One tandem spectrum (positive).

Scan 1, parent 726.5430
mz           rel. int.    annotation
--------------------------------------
184.0735     100          C5H15NO4P+
542.4974     31
585.5213     27           C39H69O3+
361.2771     26
146.9827     15
586.5333     14           C35H73NO3P+
724.5154     13
666.4882     12           C38H69NO6P+
364.2631     10
362.2721     10
587.5321     9
86.0984      8
667.4890     8
337.2714     8            C21H37O3+
338.2725     7
363.2906     6            C23H39O3+
543.5189     6
583.5206     5            C36H72O3P+
305.2437     5
486.2972     5            C25H45NO6P+
339.2815     5
280.2667     5
Interpretation: The ion is C41H77NO7P+. Class: Glycerophospholipids. Estimated probability 0.90. tR 403 s.

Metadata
MS platform: impact
Preparation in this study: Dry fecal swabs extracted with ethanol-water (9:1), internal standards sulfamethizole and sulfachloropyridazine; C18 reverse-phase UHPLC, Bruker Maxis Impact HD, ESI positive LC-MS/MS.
Sample metadata: method: C18 reverse phase, ESI positive, Maxis Impact HD; run type: standard
Title: Malawi Legume Study
